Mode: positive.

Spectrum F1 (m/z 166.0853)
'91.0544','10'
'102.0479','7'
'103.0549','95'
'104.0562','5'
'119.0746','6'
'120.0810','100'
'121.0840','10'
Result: Phenylalanine, NC(Cc1ccccc1)C(=O)O; C9H11NO2, [M+H]+. No standard was run. Retention time: 1.1 min.
Fragment ions: 91.0544: C7H7+ benzyl/tropylium | 103.0549: C8H7+ (CH5NO2 lost) | 120.0810: C8H10N+ phenylalanine immonium
Ranked candidates for C9H11NO2 [M+H]+: Phenylalanine, NC(Cc1ccccc1)C(=O)O (0.92) | something else (0.08)

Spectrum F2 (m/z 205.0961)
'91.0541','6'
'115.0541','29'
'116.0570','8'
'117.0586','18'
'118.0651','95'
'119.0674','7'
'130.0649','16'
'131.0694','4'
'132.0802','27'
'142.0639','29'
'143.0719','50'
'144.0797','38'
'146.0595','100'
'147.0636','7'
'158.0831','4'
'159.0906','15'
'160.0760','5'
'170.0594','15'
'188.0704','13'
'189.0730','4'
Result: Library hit: Tryptophan; C11H12N2O2; [M+H]+; NC(Cc1c[nH]c2ccccc12)C(=O)O. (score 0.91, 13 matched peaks). Retention time: 3.1 min.
Fragment ions: 91.0541: C7H7+ | 115.0541: C9H7+ (C2H6N2O2 lost) | 118.0651: C8H8N+ (C3H5NO2 lost) | 130.0649: C9H8N+ indolylmethyl (quinolinium) | 132.0802: C9H10N+ (C2H3NO2 lost) | 142.0639: C10H8N+ (CH5NO2 lost) | 144.0797: C10H10N+ (CH3NO2 lost) | 146.0595: C9H8NO+ (C2H5NO lost) | 159.0906: C10H11N2+ tryptophan immonium | 170.0594: C11H8NO+ (H2O + NH3 lost) | 188.0704: C11H10NO2+ (NH3 lost)

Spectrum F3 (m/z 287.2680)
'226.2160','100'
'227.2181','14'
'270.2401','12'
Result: Likely formula C16H34N2O2 ([M+H]+, ion C16H35N2O2+). Retention time: 6.2 min.
Fragment ions: 226.2160: C14H28NO+ (C2H7NO lost) | 270.2401: C16H32NO2+ (NH3 lost)
Ranked candidates for C16H34N2O2 [M+H]+: N-[2-(2-hydroxyethylamino)ethyl]dodecanamide, CCCCCCCCCCCC(=O)NCCNCCO (0.47) | N-(2-aminoethyl)-N-(2-hydroxyethyl)dodecanamide, CCCCCCCCCCCC(=O)N(CCN)CCO (0.05) | something else (0.48)

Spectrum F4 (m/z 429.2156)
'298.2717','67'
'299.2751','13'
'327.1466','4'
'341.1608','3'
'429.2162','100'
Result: Unknown. Retention time: 6.8 min.

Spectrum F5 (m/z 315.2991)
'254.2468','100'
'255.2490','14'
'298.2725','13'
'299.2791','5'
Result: Likely formula C18H38N2O2 ([M+H]+, ion C18H39N2O2+). Retention time: 6.9 min.
Fragment ions: 254.2468: C16H32NO+ (C2H7NO lost) | 298.2725: C18H36NO2+ (NH3 lost)
Ranked candidates for C18H38N2O2 [M+H]+: N-[2-(2-hydroxyethylamino)ethyl]tetradecanamide, CCCCCCCCCCCCCC(=O)NCCNCCO (0.30) | N-(2-aminoethyl)-N-(2-hydroxyethyl)tetradecanamide, CCCCCCCCCCCCCC(=O)N(CCN)CCO (0.07) | something else (0.63)

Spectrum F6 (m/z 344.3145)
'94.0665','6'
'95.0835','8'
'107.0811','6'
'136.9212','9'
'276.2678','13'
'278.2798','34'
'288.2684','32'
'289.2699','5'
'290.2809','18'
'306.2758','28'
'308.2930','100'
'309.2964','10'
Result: Likely formula C20H41NO3 ([M+H]+, ion C20H42NO3+). Retention time: 7.3 min.
Fragment ions: 94.0665: C6H8N+ | 276.2678: C19H34N+ (CH8O3 lost) | 290.2809: C20H36N+ (3 H2O lost) | 308.2930: C20H38NO+ (2 H2O lost)

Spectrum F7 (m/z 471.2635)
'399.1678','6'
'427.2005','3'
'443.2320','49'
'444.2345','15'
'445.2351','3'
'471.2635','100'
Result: Ion formula C30H35N2O3+; adduct and structure open. Retention time: 7.6 min.
Fragment ions: 399.1678: C25H23N2O3+ (C5H12 lost) | 427.2005: C27H27N2O3+ (C3H8 lost) | 443.2320: C28H31N2O3+ (C2H4 lost) | 471.2635: precursor
Ranked candidates for C30H35N2O3 [M]+: CCOC(=O)c1ccccc1-c1c2ccc(=[N+](CC)CC)cc-2oc2cc(N(CC)CC)ccc12 (0.30) | something else (0.70)

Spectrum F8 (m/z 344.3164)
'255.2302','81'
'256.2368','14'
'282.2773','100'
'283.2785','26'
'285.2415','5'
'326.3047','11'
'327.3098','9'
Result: Best ion formula, uncertain: C20H42NO3+. Retention time: 7.7 min.
Fragment ions: 255.2302: C16H31O2+ (C4H11NO lost) | 282.2773: C18H36NO+ (C2H6O2 lost) | 285.2415: C17H33O3+ (C3H9N lost) | 326.3047: C20H40NO2+ (H2O lost)

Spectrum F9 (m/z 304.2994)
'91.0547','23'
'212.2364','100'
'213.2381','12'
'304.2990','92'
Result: Benzododecinium, CCCCCCCCCCCC[N+](C)(C)Cc1ccccc1 or a close isomer (C21H38N, [M]+). Retention time: 7.7 min.
Fragment ions: 91.0547: C7H7+ | 212.2364: C14H30N+ (C7H8 lost) | 304.2990: precursor
Ranked candidates for C21H38N [M]+: Benzododecinium, CCCCCCCCCCCC[N+](C)(C)Cc1ccccc1 (0.97) | something else (0.03)

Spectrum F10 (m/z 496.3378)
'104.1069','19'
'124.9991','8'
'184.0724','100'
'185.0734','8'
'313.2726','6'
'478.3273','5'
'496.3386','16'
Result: Level 3: LPC 16:0 | C24H50NO7P | [M+H]+. Retention time: 7.9 min.
Fragment ions: 104.1069: C5H14NO+ | 124.9991: C2H6O4P+ | 184.0724: C5H15NO4P+ | 313.2726: C19H37O3+ | 478.3273: C24H49NO6P+ (H2O lost) | 496.3386: precursor

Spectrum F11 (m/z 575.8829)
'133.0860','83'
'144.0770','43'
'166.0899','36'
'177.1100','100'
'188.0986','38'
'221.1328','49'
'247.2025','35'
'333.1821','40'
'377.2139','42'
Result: Unassigned. Retention time: 8.4 min.

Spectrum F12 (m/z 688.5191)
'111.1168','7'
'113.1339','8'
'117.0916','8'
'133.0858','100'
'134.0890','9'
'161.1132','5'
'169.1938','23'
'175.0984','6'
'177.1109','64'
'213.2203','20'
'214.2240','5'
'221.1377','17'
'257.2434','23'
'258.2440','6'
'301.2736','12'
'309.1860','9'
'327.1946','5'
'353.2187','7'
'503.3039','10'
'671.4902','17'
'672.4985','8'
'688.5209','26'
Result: Likely formula C34H70O12 ([M+NH4]+, ion C34H74NO12+). Class: Organooxygen compounds. Retention time: 8.6 min.
Fragment ions: 111.1168: C8H15+ | 113.1339: C8H17+ | 117.0916: C6H13O2+ | 133.0858: C6H13O3+ | 169.1938: C12H25+ | 177.1109: C8H17O4+ | 213.2203: C14H29O+ | 221.1377: C10H21O5+ | 301.2736: C18H37O3+ | 309.1860: C21H25O2+ | 327.1946: C21H27O3+ | 353.2187: C16H33O8+ | 503.3039: C22H47O12+ | 671.4902: C34H71O12+ (NH3 lost) | 688.5209: precursor
Ranked candidates for C34H70O12 [M+NH4]+: CCCCCCCCCCCCOCCOCCOCCOCCOCCOCCOCCOCCOCCOCCOCCO (0.48) | something else (0.52)

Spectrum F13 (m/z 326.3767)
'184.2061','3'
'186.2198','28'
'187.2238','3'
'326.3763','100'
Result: Didecyl-dimethylammonium, CCCCCCCCCC[N+](C)(C)CCCCCCCCCC or a close isomer (C22H48N, [M]+). Retention time: 8.9 min.
Fragment ions: 184.2061: C12H26N+ | 186.2198: C12H28N+ | 326.3763: precursor
Ranked candidates for C22H48N [M]+: Didecyl-dimethylammonium, CCCCCCCCCC[N+](C)(C)CCCCCCCCCC (0.96) | something else (0.04)

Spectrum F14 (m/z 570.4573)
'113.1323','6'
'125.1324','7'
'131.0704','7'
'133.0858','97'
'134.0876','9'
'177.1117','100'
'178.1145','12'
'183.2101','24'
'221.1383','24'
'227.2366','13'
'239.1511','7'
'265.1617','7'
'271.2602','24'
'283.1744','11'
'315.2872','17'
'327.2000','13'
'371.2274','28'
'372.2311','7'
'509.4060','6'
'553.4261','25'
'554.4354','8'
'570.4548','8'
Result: Likely formula C29H60O9 ([M+NH4]+, ion C29H64NO9+). Class: Organooxygen compounds. Retention time: 9.2 min.
Fragment ions: 113.1323: C8H17+ | 125.1324: C9H17+ | 131.0704: C6H11O3+ | 133.0858: C6H13O3+ | 177.1117: C8H17O4+ | 183.2101: C13H27+ | 221.1383: C10H21O5+ | 227.2366: C15H31O+ | 265.1617: C12H25O6+ | 271.2602: C17H35O2+ | 283.1744: C12H27O7+ | 327.2000: C14H31O8+ | 371.2274: C16H35O9+ | 509.4060: C27H57O8+ (C2H7NO lost) | 553.4261: C29H61O9+ (NH3 lost) | 570.4548: precursor
Ranked candidates for C29H60O9 [M+NH4]+: CCCCCCCCCCCCCOCCOCCOCCOCCOCCOCCOCCOCCO (0.28) | CC(C)CCCCCCCCCCOCCOCCOCCOCCOCCOCCOCCOCCO (0.10) | something else (0.62)

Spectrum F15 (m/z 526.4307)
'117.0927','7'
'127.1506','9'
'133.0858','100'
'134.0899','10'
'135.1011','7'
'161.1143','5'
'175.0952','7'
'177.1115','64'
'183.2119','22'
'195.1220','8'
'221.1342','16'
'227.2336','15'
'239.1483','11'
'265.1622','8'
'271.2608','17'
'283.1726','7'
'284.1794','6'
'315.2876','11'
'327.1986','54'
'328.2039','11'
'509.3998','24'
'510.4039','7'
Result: Likely formula C27H56O8 ([M+NH4]+, ion C27H60NO8+). Retention time: 9.2 min.
Fragment ions: 117.0927: C6H13O2+ | 135.1011: C6H15O3+ | 175.0952: C8H15O4+ | 183.2119: C13H27+ | 195.1220: C8H19O5+ | 239.1483: C10H23O6+ | 265.1622: C12H25O6+ | 271.2608: C17H35O2+ | 283.1726: C12H27O7+ | 327.1986: C14H31O8+ | 509.3998: C27H57O8+ (NH3 lost)
Ranked candidates for C27H56O8 [M+NH4]+: CCCCCCCCCCCCCOCCOCCOCCOCCOCCOCCOCCO (0.23) | CC(C)CCCCCCCCCCOCCOCCOCCOCCOCCOCCOCCO (0.15) | something else (0.62)

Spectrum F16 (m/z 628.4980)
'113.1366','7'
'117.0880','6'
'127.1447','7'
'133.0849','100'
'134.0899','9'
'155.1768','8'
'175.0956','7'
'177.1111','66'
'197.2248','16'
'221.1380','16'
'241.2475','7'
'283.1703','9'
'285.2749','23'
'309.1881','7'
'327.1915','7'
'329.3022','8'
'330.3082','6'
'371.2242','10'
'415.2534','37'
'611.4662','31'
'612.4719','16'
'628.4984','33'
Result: Likely formula C32H66O10 ([M+NH4]+, ion C32H70NO10+). Retention time: 9.6 min.
Fragment ions: 133.0849: C6H13O3+ | 175.0956: C8H15O4+ | 177.1111: C8H17O4+ | 197.2248: C14H29+ | 221.1380: C10H21O5+ | 283.1703: C19H23O2+ | 329.3022: C20H41O3+ | 371.2242: C16H35O9+ | 415.2534: C18H39O10+ | 611.4662: C32H67O10+ (NH3 lost) | 612.4719: C31H66NO10+ (CH4 lost) | 628.4984: precursor
Ranked candidates for C32H66O10 [M+NH4]+: CCCCCCCCCCCCCCOCCOCCOCCOCCOCCOCCOCCOCCOCCO (0.49) | something else (0.51)

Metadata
Organism listed for the study: Homo sapiens
Mass spectrometer: maXis
Preparation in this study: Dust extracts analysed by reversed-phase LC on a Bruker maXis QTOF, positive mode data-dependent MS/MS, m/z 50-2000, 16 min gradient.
Material: child mattress dust
Health: no asthma
Project: Mattress Dust
Tags: asthma
Accession: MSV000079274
